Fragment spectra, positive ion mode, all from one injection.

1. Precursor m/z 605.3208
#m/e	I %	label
95.0864	4.9
97.1021	6.9
109.1020	4.9
121.1021	5.4
159.0816	14.7	C11H11O+
193.0428	7.4
213.1653	12.8	C16H21+
215.1448	27.2	C15H19O+
223.0536	21.2	C11H12O3P+
241.0643	10.0
243.1763	11.8	C17H23O+
271.2077	76.7	C19H27O+
279.1166	100.0	C15H20O3P+
297.1274	15.4
335.1797	68.0	C19H28O3P+
343.0885	6.9
361.1001	5.4
399.1514	4.4
417.1623	4.1
493.1948	7.2
549.2578	6.5
605.3200	83.5	C33H51O6P2+ precursor
ID: Level 3: C33H50O6P2 | [M+H]+ | Bis (2,4-di-tert-butylphenyl) pentaerythritol diphosphite or isomer | CC(C)(C)c1ccc(OP2OCC3(CO2)COP(Oc2ccc(C(C)(C)C)cc2C(C)(C)C)OC3)c(C(C)(C)C)c1. RT 71.9 min.

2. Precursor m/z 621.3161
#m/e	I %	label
147.1179	2.9	C11H15+
159.0817	4.4	C11H11O+
193.0426	3.4
213.1653	4.5	C16H21+
215.1447	12.9	C15H19O+
223.0536	14.1	C11H12O3P+
231.0799	1.6	C10H16O4P+
241.1970	1.9	C18H25+
243.1766	3.8	C17H23O+
244.9996	2.2	C5H11O7P2+
271.2078	24.5	C19H27O+
279.1167	23.1	C15H20O3P+
295.1111	1.6	C15H20O4P+
297.1285	1.6	C15H22O4P+
335.1798	17.4	C19H28O3P+
377.0938	2.8	C15H23O7P2+
397.0629	2.2	C17H19O7P2+
433.1575	23.1	C19H31O7P2+
453.1265	14.5	C21H27O7P2+
509.1892	38.7	C25H35O7P2+
565.2528	5.8	C29H43O7P2+ (C4H8 lost)
621.3151	100.0	C33H51O7P2+ precursor
ID: Ion C33H51O7P2+, likely [M+H]+ of C33H50O7P2; structure open. Likely class: Benzene and substituted derivatives. RT 72.4 min.
Ranked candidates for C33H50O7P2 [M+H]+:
CC(C)(C)c1ccc(OP2OCC3(CO2)COP(=O)(Oc2ccc(C(C)(C)C)cc2C(C)(C)C)OC3)c(C(C)(C)C)c1 (0.30)
CC(C)(C)c1ccc(OP2(=O)OCC3(CO2)COP(=O)(c2ccc(C(C)(C)C)cc2C(C)(C)C)OC3)c(C(C)(C)C)c1 (in silico) (0.04)
not listed (0.66)

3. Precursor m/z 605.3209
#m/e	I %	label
95.0865	5.8
97.1020	4.1
109.1021	5.0
121.1023	5.7
159.0817	14.7	C11H11O+
193.0430	8.2
213.1657	11.8	C16H21+
215.1448	30.2	C15H19O+
223.0537	22.8	C11H12O3P+
241.0642	10.0
243.1766	11.7	C17H23O+
271.2080	82.1	C19H27O+
279.1168	100.0	C15H20O3P+
297.1276	16.2
335.1799	68.4	C19H28O3P+
343.0886	8.1
353.1897	4.2
361.0989	6.1
417.1613	4.5
493.1942	7.7
549.2580	5.8
605.3204	89.1	C33H51O6P2+ precursor
ID: Level 3: C33H50O6P2 | [M+H]+ | Bis (2,4-di-tert-butylphenyl) pentaerythritol diphosphite or isomer | CC(C)(C)c1ccc(OP2OCC3(CO2)COP(Oc2ccc(C(C)(C)C)cc2C(C)(C)C)OC3)c(C(C)(C)C)c1. RT 72.9 min.

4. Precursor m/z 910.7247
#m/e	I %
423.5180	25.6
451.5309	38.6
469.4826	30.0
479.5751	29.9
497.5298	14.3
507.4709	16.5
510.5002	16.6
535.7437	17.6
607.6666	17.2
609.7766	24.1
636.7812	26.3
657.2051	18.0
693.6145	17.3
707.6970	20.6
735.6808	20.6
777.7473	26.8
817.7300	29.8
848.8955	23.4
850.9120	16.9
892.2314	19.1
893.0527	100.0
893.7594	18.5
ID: No annotation. RT 73.0 min.

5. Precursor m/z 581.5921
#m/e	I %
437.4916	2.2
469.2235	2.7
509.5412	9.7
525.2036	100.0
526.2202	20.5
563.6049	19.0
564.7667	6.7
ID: Unknown. RT 73.1 min.

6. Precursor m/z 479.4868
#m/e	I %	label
95.0864	29.6	C7H11+
97.1020	86.7	C7H13+
109.1021	22.0	C8H13+
111.1177	53.1	C8H15+
121.1021	3.9	C9H13+
123.1178	16.3	C9H15+
125.0969	6.0	C8H13O+
125.1334	15.8	C9H17+
135.1179	7.6	C10H15+
137.1336	7.6	C10H17+
139.1126	5.6	C9H15O+
149.1332	7.6	C11H17+
151.1494	4.5	C11H19+
153.1285	4.6	C10H17O+
163.1493	6.8	C12H19+
167.1445	4.9	C11H19O+
191.1805	3.2
195.1760	3.5	C13H23O+
219.2130	3.6	C16H27+
407.4265	3.8	C28H55O+ (C4H8O lost)
425.4384	59.7	C28H57O2+ (C4H6 lost)
479.4837	100.0	C32H63O2+ precursor
ID: Best ion formula, uncertain: C32H63O2+. RT 73.1 min.

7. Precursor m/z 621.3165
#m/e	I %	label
121.1021	1.6
147.1179	3.2	C11H15+
159.0816	4.2	C11H11O+
193.0428	2.9
197.1339	1.6
213.1653	5.0	C16H21+
215.1447	12.3	C15H19O+
223.0536	15.0	C11H12O3P+
241.1965	2.1	C18H25+
243.1761	4.3	C17H23O+
244.9997	1.8	C5H11O7P2+
271.2078	23.8	C19H27O+
279.1167	22.1	C15H20O3P+
297.1268	1.7	C15H22O4P+
335.1798	16.8	C19H28O3P+
377.0941	3.1	C15H23O7P2+
397.0633	2.1	C17H19O7P2+
433.1575	23.1	C19H31O7P2+
453.1267	16.5	C21H27O7P2+
509.1893	41.2	C25H35O7P2+
565.2526	6.4	C29H43O7P2+ (C4H8 lost)
621.3150	100.0	C33H51O7P2+ precursor
ID: Ion C33H51O7P2+, likely [M+H]+ of C33H50O7P2; structure open. Likely class: Benzene and substituted derivatives. RT 73.4 min.
Ranked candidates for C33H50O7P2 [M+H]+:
CC(C)(C)c1ccc(OP2OCC3(CO2)COP(=O)(Oc2ccc(C(C)(C)C)cc2C(C)(C)C)OC3)c(C(C)(C)C)c1 (0.30)
CC(C)(C)c1ccc(OP2(=O)OCC3(CO2)COP(=O)(c2ccc(C(C)(C)C)cc2C(C)(C)C)OC3)c(C(C)(C)C)c1 (in silico) (0.04)
not listed (0.66)

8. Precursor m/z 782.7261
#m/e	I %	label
95.0862	19.4	C7H11+
97.1019	6.2	C7H13+
109.1021	17.2	C8H13+
111.1177	7.0	C8H15+
123.1176	12.7	C9H15+
137.1332	4.9	C10H17+
151.1490	3.8
184.0745	18.8
197.1924	2.7
211.2074	9.4	C14H27O+
219.1756	15.5	C15H23O+
225.2230	8.7	C15H29O+
239.2379	7.7	C16H31O+
260.1674	4.7	C16H22NO2+
303.1731	4.3
346.1789	3.4
495.4457	10.9	C31H59O4+
509.4604	100.0	C32H61O4+
523.4758	86.1	C33H63O4+
537.4915	84.0	C34H65O4+
551.5075	14.8	C35H67O4+
565.5235	3.5
ID: triacylglycerol; TG 45:0; C48H92O6; [M+NH4]+. Sum composition; the individual chains are not resolved. RT 73.8 min.

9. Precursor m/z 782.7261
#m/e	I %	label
481.5073	2.8
495.4562	13.5
509.4974	100.0	C33H65O3+
523.5134	91.0	C34H67O3+
537.5104	96.3
538.5260	3.4
551.6317	16.4
564.3003	2.3
565.5707	6.1
764.7192	3.3
765.6073	2.8
ID: Best ion formula, uncertain: C48H96NO6+. RT 73.8 min.

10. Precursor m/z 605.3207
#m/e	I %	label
109.1019	3.6
121.1023	5.0
147.1181	3.7
159.0817	14.8	C11H11O+
193.0425	8.2
213.1655	13.5	C16H21+
215.0847	5.1
215.1447	30.2	C15H19O+
223.0536	21.9	C11H12O3P+
231.1756	3.6
241.0645	8.1
243.1763	12.8	C17H23O+
271.2077	74.9	C19H27O+
279.1166	100.0	C15H20O3P+
297.1274	15.3
335.1797	59.7	C19H28O3P+
343.0888	6.6
361.1001	5.2
399.1512	4.5
493.1943	6.3
549.2574	3.6
605.3198	58.0	C33H51O6P2+ precursor
ID: [M+H]+ of Bis (2,4-di-tert-butylphenyl) pentaerythritol diphosphite (C33H50O6P2); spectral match. CC(C)(C)c1ccc(OP2OCC3(CO2)COP(Oc2ccc(C(C)(C)C)cc2C(C)(C)C)OC3)c(C(C)(C)C)c1. RT 74.0 min.

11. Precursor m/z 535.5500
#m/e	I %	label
95.0864	8.9	C7H11+
97.1020	14.5	C7H13+
109.1021	9.9	C8H13+
111.1178	10.8	C8H15+
121.1022	4.8	C9H13+
123.1179	7.3	C9H15+
125.0970	5.7	C8H13O+
129.0919	4.3	C7H13O2+
135.1178	9.0	C10H15+
137.1335	4.9	C10H17+
139.1127	7.5	C9H15O+
149.1335	8.5	C11H17+
153.1285	7.8	C10H17O+
163.1496	7.3	C12H19+
167.1444	7.0	C11H19O+
181.1600	5.6	C12H21O+
209.1916	4.3	C14H25O+
219.2124	20.1	C16H27+
237.2231	21.4	C16H29O+
255.2341	5.4	C16H31O2+
481.5016	24.9	C32H65O2+ (C4H6 lost)
535.5498	100.0	C36H71O2+ precursor
ID: Level 4: C36H71O2+. RT 74.0 min.

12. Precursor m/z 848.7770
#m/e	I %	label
549.4944	100.0	C35H65O4+
550.1964	3.7
551.5123	5.8
563.5493	3.9
575.5464	46.8	C38H71O3+
576.3136	2.1
577.5448	53.8
603.5443	21.7
831.7789	19.9
ID: [M+NH4]+ of TG 50:2, C53H98O6 (rule-based lipid annotation). RT 74.1 min.

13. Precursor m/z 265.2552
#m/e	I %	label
93.0706	4.1	C7H9+
95.0864	22.0	C7H11+
97.0657	10.2	C6H9O+
97.1020	25.2	C7H13+
107.0864	6.6	C8H11+
109.1021	17.8	C8H13+
111.0814	13.0	C7H11O+
111.1177	14.2	C8H15+
121.1021	13.0	C9H13+
123.1179	8.9	C9H15+
125.0971	6.9	C8H13O+
135.1178	16.5	C10H15+
137.1336	4.5	C10H17+
139.1128	4.5	C9H15O+
149.1336	12.2	C11H17+
151.1492	4.0	C11H19+
163.1494	7.1	C12H19+
165.1651	2.9	C12H21+
177.1652	3.5	C13H21+ (C5H12O lost)
191.1807	3.4	C14H23+ (C4H10O lost)
247.2440	19.4	C18H31+ (H2O lost)
265.2547	100.0	C18H33O+ precursor
ID: Composition C18H33O+; not identified further. Likely class: Fatty Acyls. RT 74.3 min.

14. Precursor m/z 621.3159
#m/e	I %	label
147.1184	3.4	C11H15+
159.0822	4.8	C11H11O+
193.0433	3.8
213.1662	5.1	C16H21+
215.1454	13.9	C15H19O+
223.0543	16.6	C11H12O3P+
243.1769	4.7	C17H23O+
271.2086	26.3	C19H27O+
272.2122	4.6
279.1173	26.2	C15H20O3P+
280.1207	3.5
335.1806	18.8	C19H28O3P+
336.1841	3.5
377.0955	3.9	C15H23O7P2+
433.1588	28.4	C19H31O7P2+
434.1620	4.6
453.1277	18.2	C21H27O7P2+
454.1310	4.1
509.1905	44.2	C25H35O7P2+
510.1941	11.7
565.2543	6.9	C29H43O7P2+ (C4H8 lost)
621.3163	100.0	C33H51O7P2+ precursor
ID: Ion C33H51O7P2+, likely [M+H]+ of C33H50O7P2; structure open. Likely class: Benzene and substituted derivatives. RT 74.5 min.
Ranked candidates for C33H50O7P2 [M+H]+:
CC(C)(C)c1ccc(OP2OCC3(CO2)COP(=O)(Oc2ccc(C(C)(C)C)cc2C(C)(C)C)OC3)c(C(C)(C)C)c1 (0.30)
CC(C)(C)c1ccc(OP2(=O)OCC3(CO2)COP(=O)(c2ccc(C(C)(C)C)cc2C(C)(C)C)OC3)c(C(C)(C)C)c1 (in silico) (0.04)
not listed (0.66)

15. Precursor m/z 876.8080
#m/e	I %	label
95.0864	10.6	C7H11+
97.1021	5.9	C7H13+
109.1021	7.9	C8H13+
111.1178	3.1
121.1021	4.5	C9H13+
123.1179	4.6	C9H15+
135.1178	5.7	C10H15+
137.1337	2.6
149.1338	2.8
239.2386	6.0	C16H31O+
247.2442	4.2	C18H31+
265.2549	15.0	C18H33O+
339.2921	2.7
549.4921	2.7
575.5113	3.1
577.5238	100.0	C37H69O4+
603.5396	48.1	C39H71O4+
605.5570	3.2
ID: Lipid: TG 52:2 (C55H102O6, [M+NH4]+). Only the total of carbons and double bonds is known. RT 74.7 min.

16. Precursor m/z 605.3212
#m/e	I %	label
95.0863	5.8
97.1021	4.8
109.1019	4.5
121.1022	6.4
159.0817	16.5	C11H11O+
193.0429	6.3
213.1655	11.7	C16H21+
215.0849	4.9
215.1447	26.5	C15H19O+
223.0535	19.8	C11H12O3P+
241.0646	7.7
243.1763	11.1	C17H23O+
271.2078	81.5	C19H27O+
279.1166	100.0	C15H20O3P+
297.1274	14.6
335.1798	70.5	C19H28O3P+
343.0887	8.4
361.0986	5.4
417.1605	5.5
493.1951	8.2
549.2565	6.0
605.3203	86.8	C33H51O6P2+ precursor
ID: [M+H]+ of C33H50O6P2. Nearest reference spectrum Bis (2,4-di-tert-butylphenyl) pentaerythritol diphosphite, CC(C)(C)c1ccc(OP2OCC3(CO2)COP(Oc2ccc(C(C)(C)C)cc2C(C)(C)C)OC3)c(C(C)(C)C)c1; the fit is partial, so an isomer is as likely. RT 75.0 min.

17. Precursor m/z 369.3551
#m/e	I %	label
95.0864	7.6	C7H11+
109.1021	10.1	C8H13+
121.1022	4.5	C9H13+
123.1179	4.8	C9H15+
135.1179	14.7	C10H15+
147.1180	17.4	C11H15+
149.1337	7.0	C11H17+
161.1339	16.8	C12H17+
163.1495	4.5	C12H19+
175.1496	7.9	C13H19+
189.1652	5.6	C14H21+
203.1810	5.6	C15H23+
215.1811	7.8	C16H23+
229.1966	4.3	C17H25+
233.2285	5.0	C17H29+
243.2127	6.9	C18H27+
247.2442	3.7	C18H31+
257.2285	5.4	C19H29+
259.2442	7.6	C19H31+
273.2601	4.1	C20H33+ (C7H12 lost)
287.2758	4.6	C21H35+ (C6H10 lost)
369.3545	100.0	C27H45+ precursor
ID: Composition C27H45+; not identified further. Likely class: Steroids and steroid derivatives. RT 75.1 min.

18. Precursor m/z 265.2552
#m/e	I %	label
93.0708	1.8	C7H9+
95.0864	12.0	C7H11+
97.0657	4.1	C6H9O+
97.1020	13.3	C7H13+
107.0864	3.2	C8H11+
109.1021	10.2	C8H13+
111.0814	6.0	C7H11O+
111.1178	8.1	C8H15+
121.1021	6.4	C9H13+
123.1178	5.9	C9H15+
125.0972	3.4	C8H13O+
125.1334	1.7	C9H17+
135.1179	9.2	C10H15+
137.1335	3.2	C10H17+
139.1129	2.4	C9H15O+
149.1336	7.2	C11H17+
151.1493	2.9	C11H19+
163.1495	4.1	C12H19+
165.1653	2.3	C12H21+
177.1653	2.6	C13H21+ (C5H12O lost)
247.2441	18.9	C18H31+ (H2O lost)
265.2548	100.0	C18H33O+ precursor
ID: Composition C18H33O+; not identified further. Likely class: Fatty Acyls. RT 75.4 min.

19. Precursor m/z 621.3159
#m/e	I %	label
121.1021	1.8
147.1179	2.9	C11H15+
159.0815	4.5	C11H11O+
193.0426	3.3
197.1341	1.5
213.1654	4.4	C16H21+
215.1446	13.9	C15H19O+
223.0536	15.5	C11H12O3P+
241.0642	1.7
241.1967	1.9
243.1762	4.8	C17H23O+
271.2076	26.3	C19H27O+
279.1166	25.6	C15H20O3P+
297.1271	2.0	C15H22O4P+
335.1797	18.1	C19H28O3P+
377.0945	3.0	C15H23O7P2+
397.0628	2.6	C17H19O7P2+
433.1576	22.4	C19H31O7P2+
453.1265	18.5	C21H27O7P2+
509.1891	47.7	C25H35O7P2+
565.2523	7.2	C29H43O7P2+ (C4H8 lost)
621.3150	100.0	C33H51O7P2+ precursor
ID: Ion C33H51O7P2+, likely [M+H]+ of C33H50O7P2; structure open. Likely class: Benzene and substituted derivatives. RT 75.6 min.
Ranked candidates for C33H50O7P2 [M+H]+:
CC(C)(C)c1ccc(OP2OCC3(CO2)COP(=O)(Oc2ccc(C(C)(C)C)cc2C(C)(C)C)OC3)c(C(C)(C)C)c1 (0.30)
CC(C)(C)c1ccc(OP2(=O)OCC3(CO2)COP(=O)(c2ccc(C(C)(C)C)cc2C(C)(C)C)OC3)c(C(C)(C)C)c1 (in silico) (0.04)
not listed (0.66)

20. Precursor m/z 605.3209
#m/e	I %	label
121.1021	4.5
159.0817	14.4	C11H11O+
193.0425	7.6
213.1655	12.6	C16H21+
215.0854	4.0
215.1448	30.0	C15H19O+
223.0536	23.5	C11H12O3P+
241.0645	7.2
243.1765	10.5	C17H23O+
271.2078	83.7	C19H27O+
279.1168	100.0	C15H20O3P+
281.1328	4.1
297.1275	15.0
335.1798	73.7	C19H28O3P+
343.0883	6.9
353.1891	4.6
361.0996	5.3
399.1493	3.9
417.1618	3.8
493.1944	7.2
549.2579	5.1
605.3204	81.2	C33H51O6P2+ precursor
ID: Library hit: Bis (2,4-di-tert-butylphenyl) pentaerythritol diphosphite; C33H50O6P2; [M+H]+; CC(C)(C)c1ccc(OP2OCC3(CO2)COP(Oc2ccc(C(C)(C)C)cc2C(C)(C)C)OC3)c(C(C)(C)C)c1. RT 76.2 min.

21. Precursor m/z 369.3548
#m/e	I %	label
95.0863	5.1	C7H11+
109.1020	6.5	C8H13+
121.1020	2.7	C9H13+
123.1177	3.4	C9H15+
135.1177	10.3	C10H15+
147.1178	12.6	C11H15+
149.1335	5.1	C11H17+
161.1337	11.5	C12H17+
163.1493	2.5	C12H19+
175.1493	5.1	C13H19+
189.1651	3.5	C14H21+
203.1808	4.3	C15H23+
215.1811	4.3	C16H23+
229.1964	2.8	C17H25+
233.2283	3.8	C17H29+
243.2123	5.8	C18H27+
247.2438	2.6	C18H31+
257.2283	4.3	C19H29+
259.2439	4.9	C19H31+
273.2599	2.8	C20H33+ (C7H12 lost)
287.2754	4.0	C21H35+ (C6H10 lost)
369.3541	100.0	C27H45+ precursor
ID: Composition C27H45+; not identified further. Likely class: Steroids and steroid derivatives. RT 76.2 min.

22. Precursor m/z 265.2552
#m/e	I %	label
93.0707	2.0	C7H9+
95.0864	12.7	C7H11+
97.0657	5.1	C6H9O+
97.1020	15.6	C7H13+
107.0864	2.7	C8H11+
109.1021	10.8	C8H13+
111.0814	6.6	C7H11O+
111.1178	8.8	C8H15+
121.1021	7.3	C9H13+
123.1178	5.9	C9H15+
125.0971	3.2	C8H13O+
125.1336	1.9	C9H17+
135.1179	9.2	C10H15+
137.1336	3.2	C10H17+
139.1127	2.7	C9H15O+
149.1336	7.2	C11H17+
151.1492	3.1	C11H19+
163.1495	4.6	C12H19+
165.1650	2.4	C12H21+
177.1651	2.2	C13H21+ (C5H12O lost)
247.2441	17.8	C18H31+ (H2O lost)
265.2549	100.0	C18H33O+ precursor
ID: Composition C18H33O+; not identified further. Likely class: Fatty Acyls. RT 76.5 min.

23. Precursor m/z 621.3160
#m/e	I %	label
147.1180	2.3	C11H15+
159.0816	4.4	C11H11O+
193.0426	3.9
213.1655	5.4	C16H21+
215.1447	14.4	C15H19O+
223.0537	15.6	C11H12O3P+
241.0641	2.0	C11H14O4P+
241.1972	2.0	C18H25+
243.1763	5.1	C17H23O+
244.9994	1.7
271.2079	26.6	C19H27O+
279.1167	26.5	C15H20O3P+
295.1118	1.9	C15H20O4P+
297.1277	1.7
335.1798	18.9	C19H28O3P+
377.0947	3.7	C15H23O7P2+
397.0616	2.5
433.1577	23.7	C19H31O7P2+
453.1265	18.1	C21H27O7P2+
509.1894	46.1	C25H35O7P2+
565.2528	7.0	C29H43O7P2+ (C4H8 lost)
621.3152	100.0	C33H51O7P2+ precursor
ID: Ion C33H51O7P2+, likely [M+H]+ of C33H50O7P2; structure open. Likely class: Benzene and substituted derivatives. RT 76.7 min.
Ranked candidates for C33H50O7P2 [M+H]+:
CC(C)(C)c1ccc(OP2OCC3(CO2)COP(=O)(Oc2ccc(C(C)(C)C)cc2C(C)(C)C)OC3)c(C(C)(C)C)c1 (0.30)
CC(C)(C)c1ccc(OP2(=O)OCC3(CO2)COP(=O)(c2ccc(C(C)(C)C)cc2C(C)(C)C)OC3)c(C(C)(C)C)c1 (in silico) (0.04)
not listed (0.66)

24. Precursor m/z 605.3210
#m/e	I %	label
121.1022	3.8
159.0818	14.3	C11H11O+
193.0428	7.6
213.1656	14.6	C16H21+
215.0853	5.3
215.1447	28.2	C15H19O+
223.0536	18.9	C11H12O3P+
241.0642	8.9
243.1764	11.9	C17H23O+
271.2079	76.1	C19H27O+
279.1167	100.0	C15H20O3P+
281.1324	3.6
297.1273	13.9
335.1798	68.6	C19H28O3P+
343.0892	7.6
353.1902	4.2
361.0998	6.4
399.1516	3.9
417.1621	4.0
493.1948	7.0
549.2582	4.0
605.3201	73.9	C33H51O6P2+ precursor
ID: Bis (2,4-di-tert-butylphenyl) pentaerythritol diphosphite, C33H50O6P2, [M+H]+, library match (level 2). SMILES CC(C)(C)c1ccc(OP2OCC3(CO2)COP(Oc2ccc(C(C)(C)C)cc2C(C)(C)C)OC3)c(C(C)(C)C)c1. RT 77.2 min.

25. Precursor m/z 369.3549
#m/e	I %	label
95.0864	4.6	C7H11+
109.1021	6.5	C8H13+
121.1022	2.8	C9H13+
123.1178	3.7	C9H15+
135.1179	9.3	C10H15+
147.1180	11.6	C11H15+
149.1337	5.0	C11H17+
161.1338	12.0	C12H17+
175.1495	5.2	C13H19+
189.1651	3.9	C14H21+
203.1811	4.1	C15H23+
215.1811	5.2	C16H23+
217.1970	2.2	C16H25+
229.1964	2.7	C17H25+
233.2282	4.0	C17H29+
243.2126	5.9	C18H27+
247.2437	2.2	C18H31+
257.2285	4.4	C19H29+
259.2441	4.8	C19H31+
273.2604	2.6	C20H33+ (C7H12 lost)
287.2753	3.6	C21H35+ (C6H10 lost)
369.3543	100.0	C27H45+ precursor
ID: Composition C27H45+; not identified further. Likely class: Steroids and steroid derivatives. RT 77.3 min.

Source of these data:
Source: Mus musculus
Instrument: LTQ Orbitrap Velos
Preparation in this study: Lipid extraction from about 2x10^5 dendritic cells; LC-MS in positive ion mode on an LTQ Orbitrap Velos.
Run details: time: 0 h; treatment: untreated; method: lipidomics, positive mode, LTQ Orbitrap Velos; material: dendritic cells
Title: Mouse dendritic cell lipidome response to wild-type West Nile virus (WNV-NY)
